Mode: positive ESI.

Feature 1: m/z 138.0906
{"masses": [41.039, 83.057, 94.065, 95.058, 95.086, 110.060, 110.094, 121.089, 138.091], "heights": [73, 58, 65, 59, 140, 84, 55, 862, 999], "annotation": ["C3H5+ (C5H7NO lost)", "", "C6H8N+ (C2H4O lost)", "", "C7H11+ (HNCO lost)", "C6H8NO+ (C2H4 lost)", "", "", "C8H12NO+ precursor"]}
Which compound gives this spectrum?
The ion is C8H12NO+.
Structure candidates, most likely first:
1-hydroxy-3,4,5-trimethylpyridin-1-ium, Cc1c[n+](O)cc(C)c1C as [M]+, p=0.12
2-ethyl-1-hydroxy-4-methylpyridin-1-ium, CCc1cc(C)cc[n+]1O as [M]+, p=0.11
C=C1C=C[N+]2([O-])CCCC12 as [M+H]+ (in silico), p=0.04
N,N-Dimethylaniline N-oxide, C[N+](C)([O-])c1ccccc1 as [M+H]+, p=0.04
not listed, p=0.69

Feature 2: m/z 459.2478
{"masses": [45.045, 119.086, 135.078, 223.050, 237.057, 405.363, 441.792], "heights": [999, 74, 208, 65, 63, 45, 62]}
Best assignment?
Unassigned.

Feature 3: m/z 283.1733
{"masses": [45.034, 73.065, 83.083, 89.060, 97.063, 133.083, 134.085, 177.084, 177.107, 177.165], "heights": [999, 260, 92, 926, 155, 159, 171, 52, 123, 64], "annotation": ["C2H5O+", "C4H9O+", "", "C4H9O2+ from *CCOCCO", "", "", "", "", "", ""]}
Identity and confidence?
Hexaethylene glycol, OCCOCCOCCOCCOCCOCCO; C12H26O7, [M+H]+. No standard was run. Likely class: Organooxygen compounds.
Structure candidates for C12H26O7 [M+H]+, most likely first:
Hexaethylene glycol, OCCOCCOCCOCCOCCOCCO, p=0.92
not listed, p=0.08

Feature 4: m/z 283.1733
{"masses": [42.035, 45.034, 85.029, 89.059, 147.116, 151.068, 177.087, 179.104, 196.986], "heights": [68, 999, 45, 386, 41, 41, 191, 75, 69], "annotation": ["", "C2H5O+", "C4H5O2+", "C4H9O2+ from *CCOCCO", "C11H15+", "", "", "", ""]}
Which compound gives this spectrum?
Hexaethylene glycol, OCCOCCOCCOCCOCCOCCO; C12H26O7, [M+H]+. No standard was run. Likely class: Organooxygen compounds.
Structure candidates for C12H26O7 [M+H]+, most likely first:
Hexaethylene glycol, OCCOCCOCCOCCOCCOCCO, p=0.93
not listed, p=0.07

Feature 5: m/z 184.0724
{"masses": [45.032, 60.081, 71.074, 86.097, 98.982, 102.091, 104.107, 109.961, 124.999, 139.972, 184.070], "heights": [63, 300, 50, 999, 134, 83, 50, 98, 567, 75, 412], "annotation": ["C2H5O+", "C3H10N+", "", "C5H12N+ (H3PO4 lost)", "", "C5H12NO+ (H3O3P lost)", "C5H14NO+ (HPO3 lost)", "", "C2H6O4P+ (C3H9N lost)", "", ""]}
Best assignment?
The ion is C5H15NO4P+.

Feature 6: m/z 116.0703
{"masses": [58.995, 70.065, 72.937], "heights": [79, 999, 128], "annotation": ["", "C4H8N+ (CH2O2 lost)", ""]}
What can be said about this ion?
C5H10NO2+; most likely C5H9NO2 as [M+H]+. No structure assigned. Likely class: Carboxylic acids and derivatives.
Structure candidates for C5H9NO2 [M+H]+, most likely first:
Proline, O=C(O)C1CCCN1, p=0.36
Allylglycine, C=CCC(N)C(=O)O, p=0.04
not listed, p=0.60

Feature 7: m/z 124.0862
{"masses": [42.034, 53.039, 80.049, 82.995, 83.061, 107.058, 124.087], "heights": [999, 78, 107, 48, 893, 67, 868], "annotation": ["C2H4N+ (C4H6N2 lost)", "C4H5+ (C2H5N3 lost)", "C5H6N+ (CH4N2 lost)", "", "C4H7N2+ (C2H3N lost)", "", "C6H10N3+ precursor"]}
What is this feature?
The ion is C6H10N3+.

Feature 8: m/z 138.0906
{"masses": [67.055, 93.044, 95.072, 96.045, 108.080, 120.081, 121.087, 138.090], "heights": [133, 45, 103, 140, 64, 57, 812, 999], "annotation": ["C5H7+ (C3H5NO lost)", "", "", "C5H6NO+ (C3H6 lost)", "C7H10N+ (CH2O lost)", "C8H10N+ (H2O lost)", "", "C8H12NO+ precursor"]}
Best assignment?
C8H12NO+; most likely C8H11NO as [M+H]+. No structure assigned.
Structure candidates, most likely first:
2,4,6-Trimethylpyridine 1-oxide, Cc1cc(C)[n+]([O-])c(C)c1 as [M+H]+, p=0.25
1-hydroxy-2,4,5-trimethylpyridin-1-ium, Cc1cc(C)[n+](O)cc1C as [M]+, p=0.13
1-hydroxy-2,3,6-trimethylpyridin-1-ium, Cc1ccc(C)[n+](O)c1C as [M]+, p=0.09
1-hydroxy-2,3,4-trimethylpyridin-1-ium, Cc1cc[n+](O)c(C)c1C as [M]+, p=0.07
2,3,5-trimethyl-1-oxidopyridin-1-ium, Cc1cc(C)c(C)[n+]([O-])c1 as [M+H]+, p=0.04
not listed, p=0.42

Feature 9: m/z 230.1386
{"masses": [42.034, 57.069, 82.066, 124.088, 125.094, 134.102, 148.083, 149.083, 172.086, 189.112, 230.140], "heights": [259, 88, 246, 853, 58, 76, 108, 170, 36, 119, 999], "annotation": ["C2H4N+", "C4H9+", "C5H8N+", "C6H10N3+", "", "", "", "C7H9N4+ (C5H7N lost)", "C10H10N3+ (C2H6N2 lost)", "C10H13N4+ (C2H3N lost)", "C12H16N5+ precursor"]}
Identity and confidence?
The ion is C12H16N5+. Likely class: Diazines.

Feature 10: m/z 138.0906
{"masses": [41.038, 65.973, 77.038, 82.062, 93.069, 95.073, 96.079, 97.066, 103.052, 106.064, 110.095, 120.080, 121.089, 138.093], "heights": [53, 59, 33, 49, 41, 161, 137, 61, 29, 270, 103, 150, 556, 999], "annotation": ["C3H5+ (C5H7NO lost)", "", "C6H5+ (C2H7NO lost)", "", "C7H9+ (CH3NO lost)", "", "C6H10N+ (C2H2O lost)", "C6H9O+ (C2H3N lost)", "", "C7H8N+ (CH4O lost)", "C7H12N+ (CO lost)", "C8H10N+ (H2O lost)", "", "C8H12NO+ precursor"]}
What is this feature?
C8H12NO+; most likely C8H11NO as [M+H]+. No structure assigned.
Structure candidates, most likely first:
1-hydroxy-2,3,6-trimethylpyridin-1-ium, Cc1ccc(C)[n+](O)c1C as [M]+, p=0.13
1-hydroxy-3,4,5-trimethylpyridin-1-ium, Cc1c[n+](O)cc(C)c1C as [M]+, p=0.08
1-hydroxy-2,3,4-trimethylpyridin-1-ium, Cc1cc[n+](O)c(C)c1C as [M]+, p=0.05
2,4,5-trimethyl-1-oxidopyridin-1-ium, Cc1cc(C)[n+]([O-])cc1C as [M+H]+, p=0.04
2,4,6-Trimethylpyridine 1-oxide, Cc1cc(C)[n+]([O-])c(C)c1 as [M+H]+, p=0.03
not listed, p=0.67

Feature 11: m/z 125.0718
{"masses": [42.034, 43.019, 44.014, 68.010, 68.982, 77.037, 80.969, 83.060, 84.045, 84.065, 97.077, 125.070], "heights": [999, 229, 230, 89, 271, 128, 61, 69, 506, 195, 100, 271], "annotation": ["C2H4N+ (C4H5NO lost)", "C2H3O+ (C4H6N2 lost)", "CH2NO+ (C5H7N lost)", "", "", "", "", "C4H7N2+ (C2H2O lost)", "C4H6NO+ (C2H3N lost)", "", "C5H9N2+ (CO lost)", "C6H9N2O+ precursor"]}
What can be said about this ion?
The ion is C6H9N2O+.

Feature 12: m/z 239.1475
{"masses": [45.033, 57.071, 73.065, 89.060, 123.078, 149.109, 164.919], "heights": [999, 63, 44, 517, 45, 104, 62], "annotation": ["C2H5O+", "C4H9+", "C4H9O+", "C4H9O2+", "", "", ""]}
What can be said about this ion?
C10H23O6+; most likely C10H22O6 as [M+H]+. No structure assigned. Likely class: Organooxygen compounds.
Structure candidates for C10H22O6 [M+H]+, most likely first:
pentaethylene glycol, OCCOCCOCCOCCOCCO, p=0.30
not listed, p=0.70

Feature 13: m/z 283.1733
{"masses": [45.034, 46.038, 79.053, 89.059, 133.086, 141.102, 177.085, 239.194], "heights": [999, 127, 44, 464, 185, 44, 254, 74], "annotation": ["C2H5O+", "", "C6H7+", "C4H9O2+ from *CCOCCO", "C6H13O3+ from *CCOCCOCCO", "", "", ""]}
What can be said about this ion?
Hexaethylene glycol, OCCOCCOCCOCCOCCOCCO; C12H26O7, [M+H]+. No standard was run. Likely class: Organooxygen compounds.
Structure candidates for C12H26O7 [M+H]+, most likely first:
Hexaethylene glycol, OCCOCCOCCOCCOCCOCCO, p=0.95
not listed, p=0.05

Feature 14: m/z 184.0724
{"masses": [44.048, 59.074, 60.083, 69.067, 71.073, 82.012, 86.097, 98.983, 102.090, 104.105, 109.963, 124.999, 184.073], "heights": [81, 102, 78, 97, 77, 129, 999, 133, 43, 56, 43, 240, 135], "annotation": ["C2H6N+", "", "", "", "", "", "C5H12N+ (H3PO4 lost)", "H4O4P+ (C5H11N lost)", "C5H12NO+ (H3O3P lost)", "C5H14NO+ (HPO3 lost)", "", "C2H6O4P+ (C3H9N lost)", "C5H15NO4P+ precursor"]}
What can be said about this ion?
The ion is C5H15NO4P+.

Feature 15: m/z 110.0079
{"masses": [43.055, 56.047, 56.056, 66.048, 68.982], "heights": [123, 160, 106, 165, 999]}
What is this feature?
No confident match or formula.

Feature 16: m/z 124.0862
{"masses": [42.034, 66.032, 79.053, 83.060, 84.069, 124.087], "heights": [999, 51, 74, 831, 98, 764], "annotation": ["C2H4N+ (C4H6N2 lost)", "", "", "C4H7N2+ (C2H3N lost)", "", "C6H10N3+ precursor"]}
What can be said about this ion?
The ion is C6H10N3+.

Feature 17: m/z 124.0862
{"masses": [42.034, 43.055, 66.035, 81.064, 83.061, 107.059, 108.054, 124.087], "heights": [999, 109, 55, 69, 276, 142, 93, 790], "annotation": ["C2H4N+ (C4H6N2 lost)", "C3H7+ (C3H3N3 lost)", "C4H4N+ (C2H6N2 lost)", "", "C4H7N2+ (C2H3N lost)", "C6H7N2+ (NH3 lost)", "C5H6N3+ (CH4 lost)", "C6H10N3+ precursor"]}
What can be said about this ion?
The ion is C6H10N3+.

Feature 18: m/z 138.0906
{"masses": [41.039, 95.072, 97.074, 106.064, 118.073, 120.080, 121.089, 138.090], "heights": [87, 82, 30, 127, 64, 146, 560, 999], "annotation": ["C3H5+ (C5H7NO lost)", "", "", "C7H8N+ (CH4O lost)", "", "C8H10N+ (H2O lost)", "", "C8H12NO+ precursor"]}
What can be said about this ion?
C8H12NO+; most likely C8H11NO as [M+H]+. No structure assigned.
Structure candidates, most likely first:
1-hydroxy-2,3,6-trimethylpyridin-1-ium, Cc1ccc(C)[n+](O)c1C as [M]+, p=0.13
1-hydroxy-3,4,5-trimethylpyridin-1-ium, Cc1c[n+](O)cc(C)c1C as [M]+, p=0.08
1-hydroxy-2,3,4-trimethylpyridin-1-ium, Cc1cc[n+](O)c(C)c1C as [M]+, p=0.05
2,4,5-trimethyl-1-oxidopyridin-1-ium, Cc1cc(C)[n+]([O-])cc1C as [M+H]+, p=0.04
2,4,6-Trimethylpyridine 1-oxide, Cc1cc(C)[n+]([O-])c(C)c1 as [M+H]+, p=0.03
not listed, p=0.67

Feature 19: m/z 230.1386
{"masses": [44.048, 59.062, 82.065, 108.068, 124.088, 148.083, 149.081, 158.961, 172.087, 230.139], "heights": [61, 63, 65, 51, 238, 33, 164, 15, 87, 999], "annotation": ["C2H6N+", "C2H7N2+", "C5H8N+", "", "C6H10N3+", "", "C7H9N4+ (C5H7N lost)", "", "C10H10N3+ (C2H6N2 lost)", "C12H16N5+ precursor"]}
Identity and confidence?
The ion is C12H16N5+. Likely class: Diazines.

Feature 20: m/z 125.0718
{"masses": [42.035, 64.966, 67.035, 68.980, 83.059, 84.045, 107.060], "heights": [863, 173, 200, 49, 150, 999, 186], "annotation": ["C2H4N+ (C4H5NO lost)", "", "", "", "C4H7N2+ (C2H2O lost)", "C4H6NO+ (C2H3N lost)", "C6H7N2+ (H2O lost)"]}
Annotation?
The ion is C6H9N2O+.

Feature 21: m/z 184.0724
{"masses": [43.041, 60.079, 79.015, 86.096, 98.984, 104.049, 108.961, 109.963, 110.030, 125.000, 184.074], "heights": [140, 105, 53, 999, 173, 128, 269, 112, 44, 903, 97], "annotation": ["", "C3H10N+", "", "C5H12N+ (H3PO4 lost)", "H4O4P+ (C5H11N lost)", "", "", "", "", "C2H6O4P+ (C3H9N lost)", "C5H15NO4P+ precursor"]}
What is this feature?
The ion is C5H15NO4P+.

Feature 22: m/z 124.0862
{"masses": [42.034, 55.051, 56.057, 77.038, 83.060, 107.058, 124.086], "heights": [880, 44, 39, 55, 438, 80, 999], "annotation": ["C2H4N+ (C4H6N2 lost)", "", "", "", "C4H7N2+ (C2H3N lost)", "", "C6H10N3+ precursor"]}
What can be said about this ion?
The ion is C6H10N3+.

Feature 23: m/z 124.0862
{"masses": [42.034, 56.048, 66.034, 78.035, 83.061, 107.060, 124.087], "heights": [476, 34, 50, 35, 519, 122, 999], "annotation": ["C2H4N+ (C4H6N2 lost)", "C3H6N+ (C3H4N2 lost)", "C4H4N+ (C2H6N2 lost)", "C5H4N+ (CH6N2 lost)", "C4H7N2+ (C2H3N lost)", "C6H7N2+ (NH3 lost)", "C6H10N3+ precursor"]}
What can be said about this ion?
The ion is C6H10N3+.

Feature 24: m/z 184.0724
{"masses": [45.034, 57.034, 65.974, 67.052, 71.072, 81.070, 86.096, 98.981, 102.090, 109.960, 125.000, 184.072], "heights": [61, 313, 145, 107, 343, 374, 999, 135, 559, 260, 725, 239], "annotation": ["C2H5O+", "C3H5O+", "", "", "", "", "C5H12N+ (H3PO4 lost)", "", "C5H12NO+ (H3O3P lost)", "", "C2H6O4P+ (C3H9N lost)", "C5H15NO4P+ precursor"]}
What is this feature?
The ion is C5H15NO4P+. Likely class: Organic phosphoric acids and derivatives.

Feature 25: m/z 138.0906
{"masses": [43.018, 67.054, 95.075, 96.080, 108.081, 120.080, 121.089, 138.091], "heights": [95, 56, 205, 320, 64, 70, 772, 999], "annotation": ["C2H3O+ (C6H9N lost)", "C5H7+ (C3H5NO lost)", "", "C6H10N+ (C2H2O lost)", "C7H10N+ (CH2O lost)", "C8H10N+ (H2O lost)", "", "C8H12NO+ precursor"]}
What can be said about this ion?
The ion is C8H12NO+.
Structure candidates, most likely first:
2,4,6-Trimethylpyridine 1-oxide, Cc1cc(C)[n+]([O-])c(C)c1 as [M+H]+, p=0.17
1-hydroxy-3,4,5-trimethylpyridin-1-ium, Cc1c[n+](O)cc(C)c1C as [M]+, p=0.09
1-hydroxy-2,3,4-trimethylpyridin-1-ium, Cc1cc[n+](O)c(C)c1C as [M]+, p=0.09
1-hydroxy-2,3,6-trimethylpyridin-1-ium, Cc1ccc(C)[n+](O)c1C as [M]+, p=0.08
2,4,5-trimethyl-1-oxidopyridin-1-ium, Cc1cc(C)[n+]([O-])cc1C as [M+H]+, p=0.04
not listed, p=0.53

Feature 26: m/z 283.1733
{"masses": [45.033, 89.060, 133.100, 141.065, 177.089, 217.962, 242.129, 255.138], "heights": [679, 999, 126, 97, 239, 74, 56, 43], "annotation": ["C2H5O+", "C4H9O2+ from *CCOCCO", "C10H13+", "", "", "", "", ""]}
Best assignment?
Hexaethylene glycol, OCCOCCOCCOCCOCCOCCO; C12H26O7, [M+H]+. No standard was run. Likely class: Organooxygen compounds.
Structure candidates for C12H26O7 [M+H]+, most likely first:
Hexaethylene glycol, OCCOCCOCCOCCOCCOCCO, p=0.92
not listed, p=0.08

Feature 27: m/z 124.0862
{"masses": [42.034, 43.018, 54.040, 55.054, 66.035, 77.038, 83.061, 107.059, 109.088, 124.086], "heights": [618, 60, 93, 72, 130, 25, 301, 101, 64, 999], "annotation": ["C2H4N+ (C4H6N2 lost)", "", "", "C4H7+ (C2H3N3 lost)", "C4H4N+ (C2H6N2 lost)", "", "C4H7N2+ (C2H3N lost)", "C6H7N2+ (NH3 lost)", "", "C6H10N3+ precursor"]}
What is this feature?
The ion is C6H10N3+.

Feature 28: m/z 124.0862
{"masses": [42.035, 83.060, 107.059, 124.087], "heights": [999, 410, 211, 969], "annotation": ["C2H4N+ (C4H6N2 lost)", "C4H7N2+ (C2H3N lost)", "C6H7N2+ (NH3 lost)", "C6H10N3+ precursor"]}
Best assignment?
The ion is C6H10N3+.

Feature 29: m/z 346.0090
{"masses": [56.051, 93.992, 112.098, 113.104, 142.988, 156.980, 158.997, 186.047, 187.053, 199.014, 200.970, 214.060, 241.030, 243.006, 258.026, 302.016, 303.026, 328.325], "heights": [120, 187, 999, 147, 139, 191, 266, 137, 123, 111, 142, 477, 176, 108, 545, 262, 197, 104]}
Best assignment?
Not annotated.

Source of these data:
Source: Homo sapiens
Instrument: 6545 Q-TOF LC/MS
Dataset: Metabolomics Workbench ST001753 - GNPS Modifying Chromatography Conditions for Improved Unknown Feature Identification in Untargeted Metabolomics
Keywords: GNPS
Accession: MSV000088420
